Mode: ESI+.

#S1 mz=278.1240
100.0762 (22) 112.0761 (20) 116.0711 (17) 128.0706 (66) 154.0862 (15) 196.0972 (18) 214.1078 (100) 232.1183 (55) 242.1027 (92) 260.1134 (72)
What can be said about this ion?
Ion C11H20NO7+, likely [M+H]+ of C11H19NO7; structure open. Class: Carboxylic acids and derivatives. Elutes at 0.3 min.
Structure candidates for C11H19NO7 [M+H]+, most likely first: O=C(CN1CCCC1C(=O)O)C(O)C(O)C(O)CO: 0.25 | O=C(O)C1CCCN1CC1(O)OCC(O)C(O)C1O: 0.12 | N-(1-Deoxy-1-fructosyl)proline, O=C(O)C1CCCN1CC1(O)OC(CO)C(O)C1O: 0.07 | O=C(O)C1CCCN1C1C(O)OC(CO)C(O)C1O: 0.05 | not listed: 0.51
Peaks: 260.1134 C11H18NO6+ (H2O lost) | 242.1027 C11H16NO5+ (2 H2O lost) | 232.1183 C10H18NO5+ (CH2O2 lost) | 214.1078 C10H16NO4+ (CH2O2 + H2O lost) | 196.0972 C10H14NO3+ (CH6O4 lost) | 154.0862 C8H12NO2+ | 128.0706 C6H10NO2+ | 116.0711 C5H10NO2+ | 112.0761 C6H10NO+ | 100.0762 C5H10NO+

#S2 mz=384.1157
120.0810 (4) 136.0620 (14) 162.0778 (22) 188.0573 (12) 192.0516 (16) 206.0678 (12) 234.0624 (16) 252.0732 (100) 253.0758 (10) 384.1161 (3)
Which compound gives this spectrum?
Level 2: S-N6-succinyladenosine | C14H17N5O8 | [M+H]+ | O=C(O)CC(Nc1ncnc2c1ncn2C1OC(CO)C(O)C1O)C(=O)O. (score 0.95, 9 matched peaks). Elutes at 0.7 min.
Peaks: 384.1161 C14H18N5O8+ precursor | 252.0732 C9H10N5O4+ | 234.0624 C9H8N5O3+ | 206.0678 C8H8N5O2+ | 192.0516 C7H6N5O2+ | 188.0573 C8H6N5O+ | 162.0778 C7H8N5+ | 136.0620 C5H6N5+ protonated adenine

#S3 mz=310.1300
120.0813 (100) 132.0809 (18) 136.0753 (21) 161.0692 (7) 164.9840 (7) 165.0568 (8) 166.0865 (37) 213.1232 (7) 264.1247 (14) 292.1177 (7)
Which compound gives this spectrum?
The ion is C15H20NO6+. Elutes at 0.5 min.
Peaks: 292.1177 C15H18NO5+ (H2O lost) | 166.0865 C9H12NO2+ | 136.0753 C8H10NO+ | 132.0809 C9H10N+ | 120.0813 C8H10N+

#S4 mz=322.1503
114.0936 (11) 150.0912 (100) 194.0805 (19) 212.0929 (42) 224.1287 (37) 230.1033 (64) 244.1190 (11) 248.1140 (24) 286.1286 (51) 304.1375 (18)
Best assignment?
Ion C13H24NO8+, likely [M+H]+ of C13H23NO8; structure open. Elutes at 1.0 min.
Peaks: 286.1286 C13H20NO6+ (2 H2O lost) | 248.1140 C10H18NO6+ (C3H6O2 lost) | 244.1190 C11H18NO5+ (C2H6O3 lost) | 230.1033 C10H16NO5+ (C3H8O3 lost) | 224.1287 C12H18NO3+ (CH6O5 lost) | 212.0929 C10H14NO4+ | 194.0805 C10H12NO3+ | 150.0912 C9H12NO+

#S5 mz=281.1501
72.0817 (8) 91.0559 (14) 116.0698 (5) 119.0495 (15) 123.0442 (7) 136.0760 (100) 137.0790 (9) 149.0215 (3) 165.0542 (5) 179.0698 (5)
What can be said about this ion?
Tyrosyl-Valine, CC(C)C(NC(=O)C(N)Cc1ccc(O)cc1)C(=O)O or a close isomer (C14H20N2O4, [M+H]+). Elutes at 0.6 min.
Structure candidates for C14H20N2O4 [M+H]+, most likely first: Tyrosyl-Valine, CC(C)C(NC(=O)C(N)Cc1ccc(O)cc1)C(=O)O: 0.95 | not listed: 0.05
Peaks: 179.0698 C10H11O3+ | 165.0542 C9H9O3+ | 136.0760 C8H10NO+ | 123.0442 C7H7O2+ | 119.0495 C8H7O+ | 116.0698 C5H10NO2+ | 72.0817 C4H10N+

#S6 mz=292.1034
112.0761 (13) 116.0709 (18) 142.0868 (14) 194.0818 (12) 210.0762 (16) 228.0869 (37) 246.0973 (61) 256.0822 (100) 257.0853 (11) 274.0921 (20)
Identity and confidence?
The ion is C11H18NO8+. Class: Carboxylic acids and derivatives. Elutes at 0.3 min.
Peaks: 274.0921 C11H16NO7+ (H2O lost) | 256.0822 C11H14NO6+ (2 H2O lost) | 246.0973 C10H16NO6+ (CH2O2 lost) | 228.0869 C10H14NO5+ (CH2O2 + H2O lost) | 210.0762 C10H12NO4+ (CH6O4 lost) | 194.0818 C10H12NO3+ (CH6O5 lost) | 142.0868 C7H12NO2+ | 116.0709 C5H10NO2+ | 112.0761 C6H10NO+

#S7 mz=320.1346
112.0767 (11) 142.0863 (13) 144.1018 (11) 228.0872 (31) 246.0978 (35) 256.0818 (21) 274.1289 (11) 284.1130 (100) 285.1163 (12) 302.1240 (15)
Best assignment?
The ion is C13H22NO8+. Elutes at 0.4 min.
Peaks: 302.1240 C13H20NO7+ (H2O lost) | 284.1130 C13H18NO6+ (2 H2O lost) | 274.1289 C12H20NO6+ (CH2O2 lost) | 256.0818 C11H14NO6+ (C2H8O2 lost) | 246.0978 C10H16NO6+ (C3H6O2 lost) | 228.0872 C10H14NO5+ (C3H8O3 lost) | 144.1018 C7H14NO2+ | 142.0863 C7H12NO2+ | 112.0767 C6H10NO+

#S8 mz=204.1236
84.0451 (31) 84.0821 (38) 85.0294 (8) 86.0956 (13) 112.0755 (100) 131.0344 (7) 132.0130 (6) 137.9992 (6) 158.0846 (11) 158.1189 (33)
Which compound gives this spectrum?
The ion is C9H18NO4+. Elutes at 0.5 min.
Peaks: 131.0344 C5H7O4+ (C4H11N lost) | 112.0755 C6H10NO+ (C3H8O3 lost) | 86.0956 C5H12N+ | 85.0294 C4H5O2+ | 84.0451 C4H6NO+

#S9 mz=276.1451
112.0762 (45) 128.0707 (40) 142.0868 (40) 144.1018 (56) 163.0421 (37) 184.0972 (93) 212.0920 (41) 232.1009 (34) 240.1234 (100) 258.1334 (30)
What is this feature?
The ion is C12H22NO6+. Elutes at 0.4 min.
Peaks: 258.1334 C12H20NO5+ (H2O lost) | 240.1234 C12H18NO4+ (2 H2O lost) | 212.0920 C10H14NO4+ (C2H8O2 lost) | 184.0972 C9H14NO3+ (C3H8O3 lost) | 144.1018 C7H14NO2+ | 142.0868 C7H12NO2+ | 128.0707 C6H10NO2+ | 112.0762 C6H10NO+

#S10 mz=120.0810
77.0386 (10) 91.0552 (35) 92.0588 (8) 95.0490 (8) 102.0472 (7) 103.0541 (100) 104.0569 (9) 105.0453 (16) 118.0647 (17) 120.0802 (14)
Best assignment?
The ion is C8H10N+. Elutes at 0.5 min.
Peaks: 120.0802 C8H10N+ precursor | 103.0541 C8H7+ (NH3 lost) | 91.0552 C7H7+ (CH3N lost) | 77.0386 C6H5+ (C2H5N lost)

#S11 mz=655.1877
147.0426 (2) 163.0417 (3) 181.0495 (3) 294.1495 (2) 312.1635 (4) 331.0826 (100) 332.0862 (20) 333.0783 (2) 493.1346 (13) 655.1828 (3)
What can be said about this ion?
The ion is C29H35O17+. Elutes at 1.3 min.
Peaks: 655.1828 C29H35O17+ precursor | 493.1346 C23H25O12+ | 331.0826 C17H15O7+

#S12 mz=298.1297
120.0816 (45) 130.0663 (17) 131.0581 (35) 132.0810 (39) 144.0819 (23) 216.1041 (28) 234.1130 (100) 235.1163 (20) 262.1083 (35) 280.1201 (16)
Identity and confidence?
Ion C14H20NO6+, likely [M+H]+ of C14H19NO6; structure open. Class: Carboxylic acids and derivatives. Elutes at 0.6 min.
Structure candidates for C14H19NO6 [M+H]+, most likely first: O=C(O)C(Cc1ccccc1)NCC1(O)OCC(O)C1O: 0.28 | O=CC(NC(Cc1ccccc1)C(=O)O)C(O)C(O)CO (in silico): 0.05 | O=C(O)C(Cc1ccccc1)N=CC(O)C(O)C(O)CO (in silico): 0.03 | not listed: 0.64
Peaks: 262.1083 C14H16NO4+ (2 H2O lost) | 234.1130 C13H16NO3+ (CH2O2 + H2O lost) | 144.0819 C10H10N+ | 132.0810 C9H10N+ | 120.0816 C8H10N+

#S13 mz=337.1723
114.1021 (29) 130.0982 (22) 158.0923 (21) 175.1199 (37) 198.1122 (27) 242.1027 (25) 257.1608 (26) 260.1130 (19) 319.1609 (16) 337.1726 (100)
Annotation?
Ion C12H25N4O7+, likely [M+H]+ of C12H24N4O7; structure open. Elutes at 0.2 min.
Structure candidates for C12H24N4O7 [M+H]+, most likely first: N2-Fructopyranosylarginine, N=C(N)NCCCC(NCC1(O)OCC(O)C(O)C1O)C(=O)O: 0.17 | NC(N)=NCCCC(NC(C=O)C(O)C(O)C(O)CO)C(=O)O (in silico): 0.08 | NC(N)=NCCCC(NC1C(O)OC(CO)C(O)C1O)C(=O)O: 0.07 | NC(N)=NCCCC(NCC(=O)C(O)C(O)C(O)CO)C(=O)O: 0.06 | not listed: 0.62
Peaks: 337.1726 C12H25N4O7+ precursor | 319.1609 C12H23N4O6+ (H2O lost) | 260.1130 C11H18NO6+ (CH7N3O lost) | 257.1608 C11H21N4O3+ (CH4O4 lost) | 242.1027 C11H16NO5+ (CH9N3O2 lost) | 198.1122 C10H16NO3+ | 175.1199 C6H15N4O2+ | 158.0923 C6H12N3O2+ | 130.0982 C5H12N3O+ | 114.1021 C5H12N3+

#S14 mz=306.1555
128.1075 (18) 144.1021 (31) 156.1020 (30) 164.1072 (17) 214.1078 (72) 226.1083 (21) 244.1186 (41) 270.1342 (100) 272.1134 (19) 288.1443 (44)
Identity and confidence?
Ion C13H24NO7+, likely [M+H]+ of C13H23NO7; structure open. Class: Carboxylic acids and derivatives. Elutes at 0.4 min.
Structure candidates for C13H23NO7 [M+H]+, most likely first: CCOC(=O)C1CCCN1CC(=O)C(O)C(O)C(O)CO (in silico): 0.15 | CCOC(=O)C1CCCN1CC1(O)OC(CO)C(O)C1O (in silico): 0.03 | CCOC(=O)C1CCCN1CC1(O)OCC(O)C(O)C1O (in silico): 0.03 | not listed: 0.79
Peaks: 288.1443 C13H22NO6+ (H2O lost) | 272.1134 C12H18NO6+ (CH6O lost) | 270.1342 C13H20NO5+ (2 H2O lost) | 244.1186 C11H18NO5+ (C2H6O2 lost) | 226.1083 C11H16NO4+ (C2H8O3 lost) | 214.1078 C10H16NO4+ (C3H8O3 lost) | 164.1072 C10H14NO+ | 156.1020 C8H14NO2+ | 144.1021 C7H14NO2+ | 128.1075 C7H14NO+

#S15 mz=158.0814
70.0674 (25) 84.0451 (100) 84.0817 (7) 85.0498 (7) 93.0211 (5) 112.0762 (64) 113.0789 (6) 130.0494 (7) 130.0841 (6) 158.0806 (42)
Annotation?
The ion is C7H12NO3+. Elutes at 0.6 min.
Structure candidates for C7H11NO3 [M+H]+, most likely first: 1-ethyl-5-oxopyrrolidine-2-carboxylic acid, CCN1C(=O)CCC1C(=O)O: 0.13 | not listed: 0.87
Peaks: 158.0806 C7H12NO3+ precursor | 130.0494 C5H8NO3+ (C2H4 lost) | 112.0762 C6H10NO+ (CH2O2 lost) | 84.0817 C5H10N+ (C2H2O3 lost) | 84.0451 C4H6NO+ (C3H6O2 lost)

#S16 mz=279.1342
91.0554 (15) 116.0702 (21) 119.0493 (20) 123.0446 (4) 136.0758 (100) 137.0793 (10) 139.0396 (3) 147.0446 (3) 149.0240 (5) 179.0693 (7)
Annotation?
Level 3: C14H18N2O4 | [M+H]+ | tyrosyl-proline or isomer | NC(Cc1ccc(O)cc1)C(=O)N1CCCC1C(=O)O. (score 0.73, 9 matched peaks). Elutes at 0.7 min.
Peaks: 149.0240 C8H5O3+ | 147.0446 C9H7O2+ | 136.0758 C8H10NO+ | 119.0493 C8H7O+ | 116.0702 C5H10NO2+

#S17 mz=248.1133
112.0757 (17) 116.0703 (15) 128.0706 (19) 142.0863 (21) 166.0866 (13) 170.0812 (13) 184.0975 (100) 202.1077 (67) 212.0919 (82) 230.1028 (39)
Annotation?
Ion C10H18NO6+, likely [M+H]+ of C10H17NO6; structure open. Elutes at 0.3 min.
Peaks: 230.1028 C10H16NO5+ (H2O lost) | 212.0919 C10H14NO4+ (2 H2O lost) | 202.1077 C9H16NO4+ (CH2O2 lost) | 184.0975 C9H14NO3+ (CH2O2 + H2O lost) | 170.0812 C8H12NO3+ (C2H6O3 lost) | 166.0866 C9H12NO2+ (CH6O4 lost) | 142.0863 C7H12NO2+ | 128.0706 C6H10NO2+ | 116.0703 C5H10NO2+ | 112.0757 C6H10NO+

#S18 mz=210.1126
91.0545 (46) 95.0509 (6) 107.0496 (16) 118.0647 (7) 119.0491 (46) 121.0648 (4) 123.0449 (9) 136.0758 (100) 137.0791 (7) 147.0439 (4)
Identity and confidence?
C11H15NO3, seen as [M+H]+; assigned to Tyrosine ethyl ester, CCOC(=O)C(N)Cc1ccc(O)cc1. Class: Carboxylic acids and derivatives. Elutes at 1.4 min.
Structure candidates for C11H15NO3 [M+H]+, most likely first: Tyrosine ethyl ester, CCOC(=O)C(N)Cc1ccc(O)cc1: 0.93 | not listed: 0.07
Peaks: 147.0439 C9H7O2+ (C2H9NO lost) | 136.0758 C8H10NO+ tyrosine immonium | 123.0449 C7H7O2+ (C4H9NO lost) | 121.0648 C8H9O+ (C3H7NO2 lost) | 119.0491 C8H7O+ (C3H9NO2 lost) | 118.0647 C8H8N+ (C3H8O3 lost) | 107.0496 C7H7O+ hydroxybenzyl | 91.0545 C7H7+ benzyl/tropylium

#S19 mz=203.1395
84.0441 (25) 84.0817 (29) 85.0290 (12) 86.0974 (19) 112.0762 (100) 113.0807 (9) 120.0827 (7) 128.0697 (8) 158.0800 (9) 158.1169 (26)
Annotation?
The ion is C9H19N2O3+. Elutes at 0.4 min.
Peaks: 158.1169 C8H16NO2+ (CH3NO lost) | 112.0762 C6H10NO+ (C3H9NO2 lost) | 86.0974 C5H12N+ | 85.0290 C4H5O2+ | 84.0817 C5H10N+ | 84.0441 C4H6NO+

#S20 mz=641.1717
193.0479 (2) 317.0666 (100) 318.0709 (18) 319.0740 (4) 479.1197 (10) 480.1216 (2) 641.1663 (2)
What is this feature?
The ion is C28H33O17+. Class: Flavonoids. Elutes at 1.4 min.
Peaks: 641.1663 C28H33O17+ precursor | 479.1197 C22H23O12+ | 317.0666 C16H13O7+

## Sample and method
Source given for the study: food metagenome
Mass spectrometer: maXis
Preparation in this study: Standard global foodomics ethanol extraction; C18 reversed-phase UHPLC; Bruker maXis Impact QTOF, positive polarity LC-MS/MS.
Material: Old vine zinfandel
Beverage category: zinfindel, white
Extract: ethanol extraction
Method: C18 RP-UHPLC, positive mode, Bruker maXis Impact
Data set: GFOP beverage
